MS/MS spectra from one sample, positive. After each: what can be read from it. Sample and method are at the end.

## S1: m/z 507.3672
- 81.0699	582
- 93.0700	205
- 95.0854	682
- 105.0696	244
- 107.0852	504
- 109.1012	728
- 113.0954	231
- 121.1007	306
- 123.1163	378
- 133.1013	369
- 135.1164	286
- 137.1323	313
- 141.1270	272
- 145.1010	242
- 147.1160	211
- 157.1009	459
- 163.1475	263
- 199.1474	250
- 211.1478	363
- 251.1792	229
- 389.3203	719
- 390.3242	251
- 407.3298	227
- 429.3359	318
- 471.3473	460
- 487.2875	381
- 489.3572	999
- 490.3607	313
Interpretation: Composition C30H51O6+; not identified further. Confidence 0.99. Retention time: 8.4 min.
Peak formulas, by exact mass: m/z 81.0699 C6H9+; m/z 93.0700 C7H9+; m/z 95.0854 C7H11+; m/z 105.0696 C8H9+; m/z 107.0852 C8H11+; m/z 109.1012 C8H13+; m/z 113.0954 C7H13O+; m/z 121.1007 C9H13+; m/z 123.1163 C9H15+; m/z 133.1013 C10H13+; m/z 135.1164 C10H15+; m/z 137.1323 C10H17+; m/z 141.1270 C9H17O+; m/z 145.1010 C11H13+; m/z 147.1160 C11H15+; m/z 157.1009 C12H13+; m/z 163.1475 C12H19+; m/z 199.1474 C15H19+; m/z 211.1478 C16H19+; m/z 251.1792 C19H23+; m/z 389.3203 C29H41+; m/z 407.3298 C29H43O+; m/z 429.3359 C28H45O3+ loss of C2H6O3; m/z 471.3473 C30H47O4+ loss of 2 H2O; m/z 489.3572 C30H49O5+ loss of H2O

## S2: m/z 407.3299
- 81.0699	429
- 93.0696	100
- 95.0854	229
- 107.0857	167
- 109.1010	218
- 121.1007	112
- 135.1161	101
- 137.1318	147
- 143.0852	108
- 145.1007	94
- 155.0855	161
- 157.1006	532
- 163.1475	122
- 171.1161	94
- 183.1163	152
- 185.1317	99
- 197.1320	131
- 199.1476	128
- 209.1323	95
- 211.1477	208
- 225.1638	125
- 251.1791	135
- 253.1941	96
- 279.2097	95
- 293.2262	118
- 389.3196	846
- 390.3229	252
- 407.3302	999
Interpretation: Tentative composition C29H43O+. Confidence 0.78. Retention time: 8.4 min.
Peak formulas, by exact mass: m/z 81.0699 C6H9+; m/z 93.0696 C7H9+; m/z 95.0854 C7H11+; m/z 107.0857 C8H11+; m/z 109.1010 C8H13+; m/z 121.1007 C9H13+; m/z 135.1161 C10H15+; m/z 137.1318 C10H17+; m/z 143.0852 C11H11+; m/z 145.1007 C11H13+; m/z 155.0855 C12H11+; m/z 157.1006 C12H13+; m/z 163.1475 C12H19+; m/z 171.1161 C13H15+; m/z 183.1163 C14H15+; m/z 185.1317 C14H17+; m/z 197.1320 C15H17+; m/z 199.1476 C15H19+; m/z 209.1323 C16H17+; m/z 211.1477 C16H19+; m/z 225.1638 C17H21+; m/z 251.1791 C19H23+; m/z 253.1941 C19H25+; m/z 279.2097 C21H27+; m/z 293.2262 C22H29+; m/z 389.3196 C29H41+ loss of H2O; m/z 407.3302 precursor

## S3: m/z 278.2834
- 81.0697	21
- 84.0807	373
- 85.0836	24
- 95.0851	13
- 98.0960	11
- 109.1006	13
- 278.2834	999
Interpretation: Composition C19H36N+; not identified further. Confidence 1.00. Retention time: 8.6 min.
Peak formulas, by exact mass: m/z 81.0697 C6H9+; m/z 84.0807 C5H10N+; m/z 278.2834 precursor

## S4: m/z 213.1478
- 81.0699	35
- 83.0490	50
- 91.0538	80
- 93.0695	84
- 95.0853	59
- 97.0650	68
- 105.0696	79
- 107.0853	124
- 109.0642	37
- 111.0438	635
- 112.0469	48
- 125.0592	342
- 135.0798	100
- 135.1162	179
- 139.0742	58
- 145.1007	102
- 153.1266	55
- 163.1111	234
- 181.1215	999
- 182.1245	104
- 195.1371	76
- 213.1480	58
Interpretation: Composition C12H21O3+; not identified further. Confidence 1.00. Retention time: 8.7 min.
Peak formulas, by exact mass: m/z 83.0490 C5H7O+; m/z 91.0538 C7H7+; m/z 93.0695 C7H9+; m/z 95.0853 C7H11+; m/z 97.0650 C6H9O+; m/z 105.0696 C8H9+; m/z 107.0853 C8H11+; m/z 111.0438 C6H7O2+; m/z 125.0592 C7H9O2+ loss of C5H12O; m/z 135.0798 C9H11O+ loss of C3H10O2; m/z 135.1162 C10H15+ loss of C2H6O3; m/z 139.0742 C8H11O2+ loss of C4H10O; m/z 145.1007 C11H13+ loss of CH8O3; m/z 153.1266 C10H17O+ loss of C2H4O2; m/z 163.1111 C11H15O+ loss of CH6O2; m/z 181.1215 C11H17O2+ loss of CH4O; m/z 195.1371 C12H19O2+ loss of H2O; m/z 213.1480 precursor

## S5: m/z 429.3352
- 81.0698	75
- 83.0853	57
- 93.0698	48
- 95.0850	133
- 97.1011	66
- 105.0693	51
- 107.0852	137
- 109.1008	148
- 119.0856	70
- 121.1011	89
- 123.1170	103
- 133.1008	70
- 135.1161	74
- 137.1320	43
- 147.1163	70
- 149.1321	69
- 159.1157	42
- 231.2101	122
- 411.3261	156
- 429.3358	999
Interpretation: Composition C28H45O3+; not identified further. Confidence 1.00. Retention time: 9.1 min.
Peak formulas, by exact mass: m/z 81.0698 C6H9+; m/z 83.0853 C6H11+; m/z 93.0698 C7H9+; m/z 95.0850 C7H11+; m/z 97.1011 C7H13+; m/z 105.0693 C8H9+; m/z 107.0852 C8H11+; m/z 109.1008 C8H13+; m/z 119.0856 C9H11+; m/z 121.1011 C9H13+; m/z 123.1170 C9H15+; m/z 133.1008 C10H13+; m/z 135.1161 C10H15+; m/z 137.1320 C10H17+; m/z 147.1163 C11H15+; m/z 149.1321 C11H17+; m/z 159.1157 C12H15+; m/z 231.2101 C17H27+; m/z 411.3261 C28H43O2+ loss of H2O; m/z 429.3358 precursor

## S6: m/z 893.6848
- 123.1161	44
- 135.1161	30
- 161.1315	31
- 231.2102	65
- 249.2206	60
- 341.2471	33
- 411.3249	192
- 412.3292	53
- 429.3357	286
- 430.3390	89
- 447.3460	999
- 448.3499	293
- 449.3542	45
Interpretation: Composition C56H93O8+; not identified further. Likely class: Steroids and steroid derivatives. Confidence 0.96. Retention time: 9.1 min.
Peak formulas, by exact mass: m/z 123.1161 C9H15+; m/z 231.2102 C17H27+; m/z 249.2206 C17H29O+; m/z 411.3249 C28H43O2+; m/z 429.3357 C28H45O3+; m/z 447.3460 C28H47O4+

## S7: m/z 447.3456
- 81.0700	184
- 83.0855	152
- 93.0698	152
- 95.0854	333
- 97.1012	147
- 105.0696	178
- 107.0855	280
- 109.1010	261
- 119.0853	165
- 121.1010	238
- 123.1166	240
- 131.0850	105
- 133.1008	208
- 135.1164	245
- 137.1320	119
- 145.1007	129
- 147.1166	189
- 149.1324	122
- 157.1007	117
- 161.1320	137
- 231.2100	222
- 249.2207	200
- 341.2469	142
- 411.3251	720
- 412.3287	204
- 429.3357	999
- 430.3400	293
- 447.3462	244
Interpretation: Composition C28H47O4+; not identified further. Likely class: Steroids and steroid derivatives. Confidence 1.00. Retention time: 9.1 min.
Peak formulas, by exact mass: m/z 81.0700 C6H9+; m/z 83.0855 C6H11+; m/z 93.0698 C7H9+; m/z 95.0854 C7H11+; m/z 97.1012 C7H13+; m/z 105.0696 C8H9+; m/z 107.0855 C8H11+; m/z 109.1010 C8H13+; m/z 119.0853 C9H11+; m/z 121.1010 C9H13+; m/z 123.1166 C9H15+; m/z 131.0850 C10H11+; m/z 133.1008 C10H13+; m/z 135.1164 C10H15+; m/z 137.1320 C10H17+; m/z 145.1007 C11H13+; m/z 147.1166 C11H15+; m/z 149.1324 C11H17+; m/z 157.1007 C12H13+; m/z 161.1320 C12H17+; m/z 231.2100 C17H27+; m/z 249.2207 C17H29O+; m/z 411.3251 C28H43O2+ loss of 2 H2O; m/z 429.3357 C28H45O3+ loss of H2O; m/z 447.3462 precursor

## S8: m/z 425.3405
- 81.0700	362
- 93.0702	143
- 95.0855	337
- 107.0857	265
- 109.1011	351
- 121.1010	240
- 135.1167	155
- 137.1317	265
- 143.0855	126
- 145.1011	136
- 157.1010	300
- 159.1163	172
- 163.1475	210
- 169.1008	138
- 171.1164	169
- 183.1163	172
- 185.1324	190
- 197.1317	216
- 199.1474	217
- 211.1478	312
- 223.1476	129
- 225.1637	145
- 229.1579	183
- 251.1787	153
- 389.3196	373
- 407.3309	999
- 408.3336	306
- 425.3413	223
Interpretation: Composition C29H45O2+; not identified further. Likely class: Steroids and steroid derivatives. Confidence 1.00. Retention time: 9.2 min.
Peak formulas, by exact mass: m/z 81.0700 C6H9+; m/z 93.0702 C7H9+; m/z 95.0855 C7H11+; m/z 107.0857 C8H11+; m/z 109.1011 C8H13+; m/z 121.1010 C9H13+; m/z 135.1167 C10H15+; m/z 137.1317 C10H17+; m/z 143.0855 C11H11+; m/z 145.1011 C11H13+; m/z 157.1010 C12H13+; m/z 159.1163 C12H15+; m/z 163.1475 C12H19+; m/z 169.1008 C13H13+; m/z 171.1164 C13H15+; m/z 183.1163 C14H15+; m/z 185.1324 C14H17+; m/z 197.1317 C15H17+; m/z 199.1474 C15H19+; m/z 211.1478 C16H19+; m/z 223.1476 C17H19+; m/z 225.1637 C17H21+; m/z 229.1579 C16H21O+; m/z 251.1787 C19H23+; m/z 389.3196 C29H41+ loss of 2 H2O; m/z 407.3309 C29H43O+ loss of H2O; m/z 425.3413 precursor

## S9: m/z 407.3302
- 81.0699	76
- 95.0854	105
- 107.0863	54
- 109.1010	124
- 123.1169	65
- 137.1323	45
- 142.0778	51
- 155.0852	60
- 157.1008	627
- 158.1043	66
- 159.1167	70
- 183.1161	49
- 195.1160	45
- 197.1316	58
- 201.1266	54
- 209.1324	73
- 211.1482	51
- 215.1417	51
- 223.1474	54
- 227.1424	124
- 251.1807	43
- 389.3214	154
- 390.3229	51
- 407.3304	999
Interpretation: Tentative composition C29H43O+. Confidence 0.78. Retention time: 9.2 min.
Peak formulas, by exact mass: m/z 81.0699 C6H9+; m/z 95.0854 C7H11+; m/z 109.1010 C8H13+; m/z 123.1169 C9H15+; m/z 137.1323 C10H17+; m/z 155.0852 C12H11+; m/z 157.1008 C12H13+; m/z 159.1167 C12H15+; m/z 183.1161 C14H15+; m/z 195.1160 C15H15+; m/z 197.1316 C15H17+; m/z 201.1266 C14H17O+; m/z 209.1324 C16H17+; m/z 211.1482 C16H19+; m/z 215.1417 C15H19O+; m/z 223.1474 C17H19+; m/z 227.1424 C16H19O+; m/z 407.3304 precursor

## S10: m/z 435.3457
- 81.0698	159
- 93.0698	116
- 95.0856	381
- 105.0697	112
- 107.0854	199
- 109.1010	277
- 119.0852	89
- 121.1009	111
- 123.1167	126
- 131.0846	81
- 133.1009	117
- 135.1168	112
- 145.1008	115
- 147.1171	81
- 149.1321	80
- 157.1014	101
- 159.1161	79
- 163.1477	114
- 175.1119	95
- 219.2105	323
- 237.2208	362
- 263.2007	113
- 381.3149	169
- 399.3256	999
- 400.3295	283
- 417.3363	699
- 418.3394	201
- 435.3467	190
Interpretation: Composition C27H47O4+; not identified further. Confidence 1.00. Retention time: 9.4 min.
Peak formulas, by exact mass: m/z 81.0698 C6H9+; m/z 93.0698 C7H9+; m/z 95.0856 C7H11+; m/z 105.0697 C8H9+; m/z 107.0854 C8H11+; m/z 109.1010 C8H13+; m/z 119.0852 C9H11+; m/z 121.1009 C9H13+; m/z 123.1167 C9H15+; m/z 131.0846 C10H11+; m/z 133.1009 C10H13+; m/z 135.1168 C10H15+; m/z 145.1008 C11H13+; m/z 147.1171 C11H15+; m/z 149.1321 C11H17+; m/z 157.1014 C12H13+; m/z 159.1161 C12H15+; m/z 163.1477 C12H19+; m/z 175.1119 C12H15O+; m/z 219.2105 C16H27+; m/z 237.2208 C16H29O+; m/z 263.2007 C17H27O2+; m/z 381.3149 C27H41O+ loss of 3 H2O; m/z 399.3256 C27H43O2+ loss of 2 H2O; m/z 417.3363 C27H45O3+ loss of H2O; m/z 435.3467 precursor

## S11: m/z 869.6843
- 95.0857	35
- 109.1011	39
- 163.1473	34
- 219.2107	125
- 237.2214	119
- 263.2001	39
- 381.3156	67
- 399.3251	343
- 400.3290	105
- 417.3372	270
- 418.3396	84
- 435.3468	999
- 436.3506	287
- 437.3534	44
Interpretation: Composition C54H93O8+; not identified further. Confidence 0.97. Retention time: 9.4 min.
Peak formulas, by exact mass: m/z 219.2107 C16H27+; m/z 237.2214 C16H29O+; m/z 381.3156 C27H41O+; m/z 399.3251 C27H43O2+; m/z 417.3372 C27H45O3+; m/z 435.3468 C27H47O4+

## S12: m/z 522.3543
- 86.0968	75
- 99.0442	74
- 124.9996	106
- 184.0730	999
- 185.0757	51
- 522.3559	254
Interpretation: Composition C26H53NO7P+; not identified further. Likely class: Glycerophospholipids. Confidence 1.00. Retention time: 9.9 min.
Peak formulas, by exact mass: m/z 86.0968 C5H12N+; m/z 99.0442 C5H7O2+; m/z 124.9996 C2H6O4P+; m/z 184.0730 C5H15NO4P+; m/z 522.3559 precursor

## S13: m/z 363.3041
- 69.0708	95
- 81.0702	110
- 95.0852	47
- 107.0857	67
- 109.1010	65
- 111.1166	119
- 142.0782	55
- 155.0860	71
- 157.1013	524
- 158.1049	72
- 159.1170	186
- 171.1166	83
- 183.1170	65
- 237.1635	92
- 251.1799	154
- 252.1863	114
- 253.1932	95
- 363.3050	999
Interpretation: Composition C27H39+; not identified further. Likely class: Steroids and steroid derivatives. Confidence 0.95. Retention time: 10.5 min.
Peak formulas, by exact mass: m/z 81.0702 C6H9+; m/z 95.0852 C7H11+; m/z 107.0857 C8H11+; m/z 109.1010 C8H13+; m/z 111.1166 C8H15+; m/z 142.0782 C11H10+•; m/z 155.0860 C12H11+; m/z 157.1013 C12H13+; m/z 159.1170 C12H15+; m/z 171.1166 C13H15+; m/z 183.1170 C14H15+; m/z 237.1635 C18H21+; m/z 251.1799 C19H23+; m/z 252.1863 C19H24+•; m/z 253.1932 C19H25+; m/z 363.3050 precursor

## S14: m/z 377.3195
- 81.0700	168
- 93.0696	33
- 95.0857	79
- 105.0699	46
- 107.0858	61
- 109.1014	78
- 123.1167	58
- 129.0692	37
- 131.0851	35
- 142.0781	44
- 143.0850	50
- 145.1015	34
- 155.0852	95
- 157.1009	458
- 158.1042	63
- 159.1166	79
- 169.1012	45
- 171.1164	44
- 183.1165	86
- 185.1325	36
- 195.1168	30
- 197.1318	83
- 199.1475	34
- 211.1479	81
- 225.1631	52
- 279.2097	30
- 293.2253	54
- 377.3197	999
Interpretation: Composition C28H41+; not identified further. Confidence 0.98. Retention time: 10.6 min.
Peak formulas, by exact mass: m/z 81.0700 C6H9+; m/z 93.0696 C7H9+; m/z 95.0857 C7H11+; m/z 105.0699 C8H9+; m/z 107.0858 C8H11+; m/z 109.1014 C8H13+; m/z 123.1167 C9H15+; m/z 129.0692 C10H9+; m/z 131.0851 C10H11+; m/z 143.0850 C11H11+; m/z 145.1015 C11H13+; m/z 155.0852 C12H11+; m/z 157.1009 C12H13+; m/z 159.1166 C12H15+; m/z 169.1012 C13H13+; m/z 171.1164 C13H15+; m/z 183.1165 C14H15+; m/z 185.1325 C14H17+; m/z 195.1168 C15H15+; m/z 197.1318 C15H17+; m/z 199.1475 C15H19+; m/z 211.1479 C16H19+; m/z 225.1631 C17H21+; m/z 279.2097 C21H27+ loss of C7H14; m/z 293.2253 C22H29+ loss of C6H12; m/z 377.3197 precursor

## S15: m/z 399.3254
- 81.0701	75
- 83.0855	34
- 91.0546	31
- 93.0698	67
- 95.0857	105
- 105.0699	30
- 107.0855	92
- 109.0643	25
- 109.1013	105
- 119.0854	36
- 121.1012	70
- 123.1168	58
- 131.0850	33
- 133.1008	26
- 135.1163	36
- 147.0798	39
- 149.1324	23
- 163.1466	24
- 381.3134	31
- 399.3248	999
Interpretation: Composition C27H43O2+; not identified further. Confidence 1.00. Retention time: 10.7 min.
Peak formulas, by exact mass: m/z 81.0701 C6H9+; m/z 83.0855 C6H11+; m/z 91.0546 C7H7+; m/z 93.0698 C7H9+; m/z 95.0857 C7H11+; m/z 105.0699 C8H9+; m/z 107.0855 C8H11+; m/z 109.0643 C7H9O+; m/z 109.1013 C8H13+; m/z 119.0854 C9H11+; m/z 121.1012 C9H13+; m/z 123.1168 C9H15+; m/z 131.0850 C10H11+; m/z 133.1008 C10H13+; m/z 135.1163 C10H15+; m/z 147.0798 C10H11O+; m/z 149.1324 C11H17+; m/z 381.3134 C27H41O+ loss of H2O; m/z 399.3248 precursor

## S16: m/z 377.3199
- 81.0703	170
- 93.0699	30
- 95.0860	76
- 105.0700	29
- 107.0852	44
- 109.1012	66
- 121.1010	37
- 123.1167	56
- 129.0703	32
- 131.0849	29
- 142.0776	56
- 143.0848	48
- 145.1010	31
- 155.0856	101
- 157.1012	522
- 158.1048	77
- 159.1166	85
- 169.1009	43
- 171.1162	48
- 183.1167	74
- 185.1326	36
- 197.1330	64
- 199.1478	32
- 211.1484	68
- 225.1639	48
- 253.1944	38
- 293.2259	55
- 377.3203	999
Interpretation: Composition C28H41+; not identified further. Likely class: Steroids and steroid derivatives. Confidence 0.93. Retention time: 11.1 min.
Peak formulas, by exact mass: m/z 81.0703 C6H9+; m/z 93.0699 C7H9+; m/z 95.0860 C7H11+; m/z 105.0700 C8H9+; m/z 107.0852 C8H11+; m/z 109.1012 C8H13+; m/z 121.1010 C9H13+; m/z 123.1167 C9H15+; m/z 129.0703 C10H9+; m/z 131.0849 C10H11+; m/z 142.0776 C11H10+•; m/z 143.0848 C11H11+; m/z 145.1010 C11H13+; m/z 155.0856 C12H11+; m/z 157.1012 C12H13+; m/z 159.1166 C12H15+; m/z 169.1009 C13H13+; m/z 171.1162 C13H15+; m/z 183.1167 C14H15+; m/z 185.1326 C14H17+; m/z 199.1478 C15H19+; m/z 211.1484 C16H19+; m/z 225.1639 C17H21+; m/z 253.1944 C19H25+; m/z 293.2259 C22H29+ loss of C6H12; m/z 377.3203 precursor

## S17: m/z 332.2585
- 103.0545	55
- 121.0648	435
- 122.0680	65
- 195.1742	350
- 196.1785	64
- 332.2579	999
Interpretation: Composition C21H34NO2+; not identified further. Likely class: Phenols. Confidence 1.00. Retention time: 12.0 min.
Peak formulas, by exact mass: m/z 103.0545 C8H7+; m/z 121.0648 C8H9O+; m/z 195.1742 C13H23O+; m/z 332.2579 precursor

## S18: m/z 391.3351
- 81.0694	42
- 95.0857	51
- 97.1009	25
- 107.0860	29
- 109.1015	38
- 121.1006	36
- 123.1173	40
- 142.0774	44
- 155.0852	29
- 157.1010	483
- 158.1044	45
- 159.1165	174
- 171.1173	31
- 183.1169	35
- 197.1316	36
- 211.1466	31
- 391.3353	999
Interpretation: Tentative composition C29H43+. Another ion of the same compound would help confirm this. Confidence 0.78. Retention time: 13.7 min.
Peak formulas, by exact mass: m/z 81.0694 C6H9+; m/z 95.0857 C7H11+; m/z 97.1009 C7H13+; m/z 107.0860 C8H11+; m/z 109.1015 C8H13+; m/z 121.1006 C9H13+; m/z 123.1173 C9H15+; m/z 155.0852 C12H11+; m/z 157.1010 C12H13+; m/z 159.1165 C12H15+; m/z 183.1169 C14H15+; m/z 197.1316 C15H17+; m/z 211.1466 C16H19+; m/z 391.3353 precursor

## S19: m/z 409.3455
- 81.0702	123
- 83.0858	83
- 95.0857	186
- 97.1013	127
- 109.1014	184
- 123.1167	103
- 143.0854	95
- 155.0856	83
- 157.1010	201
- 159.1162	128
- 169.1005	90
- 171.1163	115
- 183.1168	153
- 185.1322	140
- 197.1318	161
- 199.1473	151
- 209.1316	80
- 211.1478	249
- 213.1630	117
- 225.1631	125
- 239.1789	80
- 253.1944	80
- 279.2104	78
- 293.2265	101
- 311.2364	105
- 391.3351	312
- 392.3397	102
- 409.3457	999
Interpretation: Tentative composition C29H45O+. Likely class: Steroids and steroid derivatives. Confidence 0.81. Retention time: 13.7 min.
Peak formulas, by exact mass: m/z 81.0702 C6H9+; m/z 83.0858 C6H11+; m/z 95.0857 C7H11+; m/z 97.1013 C7H13+; m/z 109.1014 C8H13+; m/z 123.1167 C9H15+; m/z 143.0854 C11H11+; m/z 155.0856 C12H11+; m/z 157.1010 C12H13+; m/z 159.1162 C12H15+; m/z 169.1005 C13H13+; m/z 171.1163 C13H15+; m/z 183.1168 C14H15+; m/z 185.1322 C14H17+; m/z 197.1318 C15H17+; m/z 199.1473 C15H19+; m/z 209.1316 C16H17+; m/z 211.1478 C16H19+; m/z 213.1630 C16H21+; m/z 225.1631 C17H21+; m/z 239.1789 C18H23+; m/z 253.1944 C19H25+; m/z 279.2104 C21H27+; m/z 293.2265 C22H29+; m/z 311.2364 C22H31O+ loss of C7H14; m/z 391.3351 C29H43+ loss of H2O; m/z 409.3457 precursor

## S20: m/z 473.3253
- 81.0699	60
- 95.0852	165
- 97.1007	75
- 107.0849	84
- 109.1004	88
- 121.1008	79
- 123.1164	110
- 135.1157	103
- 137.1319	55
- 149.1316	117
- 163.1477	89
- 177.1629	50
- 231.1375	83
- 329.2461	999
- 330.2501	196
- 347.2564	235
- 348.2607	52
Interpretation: Composition C29H45O5+; not identified further. Likely class: Prenol lipids. Confidence 0.94. Retention time: 14.3 min.
Peak formulas, by exact mass: m/z 81.0699 C6H9+; m/z 95.0852 C7H11+; m/z 97.1007 C7H13+; m/z 107.0849 C8H11+; m/z 109.1004 C8H13+; m/z 121.1008 C9H13+; m/z 123.1164 C9H15+; m/z 135.1157 C10H15+; m/z 137.1319 C10H17+; m/z 149.1316 C11H17+; m/z 163.1477 C12H19+; m/z 177.1629 C13H21+; m/z 231.1375 C15H19O2+; m/z 329.2461 C22H33O2+; m/z 347.2564 C22H35O3+

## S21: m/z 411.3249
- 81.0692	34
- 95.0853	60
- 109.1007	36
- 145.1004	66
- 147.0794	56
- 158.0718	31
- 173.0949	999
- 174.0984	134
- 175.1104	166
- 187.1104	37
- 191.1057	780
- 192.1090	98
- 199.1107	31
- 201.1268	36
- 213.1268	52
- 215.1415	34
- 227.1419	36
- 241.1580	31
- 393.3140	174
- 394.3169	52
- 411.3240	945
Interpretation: Likely formula C28H42O2 ([M+H]+, ion C28H43O2+). Likely class: Steroids and steroid derivatives. Confidence 0.96. Retention time: 14.5 min.
Peak formulas, by exact mass: m/z 95.0853 C7H11+; m/z 145.1004 C11H13+; m/z 147.0794 C10H11O+; m/z 173.0949 C12H13O+; m/z 175.1104 C12H15O+; m/z 191.1057 C12H15O2+; m/z 213.1268 C15H17O+; m/z 393.3140 C28H41O+ loss of H2O; m/z 411.3240 precursor
Chance of each structure: C=C(CCC(C)C1CCC2C3=C(CCC21C)C1(C)CCC(O)CC1=CC3=O)C(C)C as [M+H]+ (in silico): 0.18; Ergosterol peroxide, CC(C)C(C)C=CC(C)C1CCC2C1(C)CCC1C23C=CC2(CC(O)CCC12C)OO3 as [M+H-H2O]+: 0.13; not listed: 0.69

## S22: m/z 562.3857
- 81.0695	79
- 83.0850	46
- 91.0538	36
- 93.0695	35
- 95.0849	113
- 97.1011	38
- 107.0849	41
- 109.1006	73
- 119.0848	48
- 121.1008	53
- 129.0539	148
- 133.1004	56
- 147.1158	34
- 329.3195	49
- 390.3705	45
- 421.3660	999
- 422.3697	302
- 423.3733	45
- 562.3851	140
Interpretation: Lipid: LPE 24:2 (C29H56NO7P, [M+H]+). Retention time: 14.5 min.
Peak formulas, by exact mass: m/z 81.0695 C6H9+; m/z 83.0850 C6H11+; m/z 95.0849 C7H11+; m/z 107.0849 C8H11+; m/z 109.1006 C8H13+; m/z 119.0848 C9H11+; m/z 121.1008 C9H13+; m/z 129.0539 C6H9O3+; m/z 133.1004 C10H13+; m/z 329.3195 C24H41+; m/z 390.3705 C26H48NO+; m/z 421.3660 C27H49O3+; m/z 562.3851 precursor

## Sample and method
Organism or sample type: Lamellodysidea (sponge)
Setting: Solomon Islands
Material: frozen sponge tissue
Method: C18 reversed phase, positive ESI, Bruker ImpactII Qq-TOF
Extract: dichloromethane-methanol (1:1)
Study: Mass spec data for marine sponges of disparate phylogeny
MassIVE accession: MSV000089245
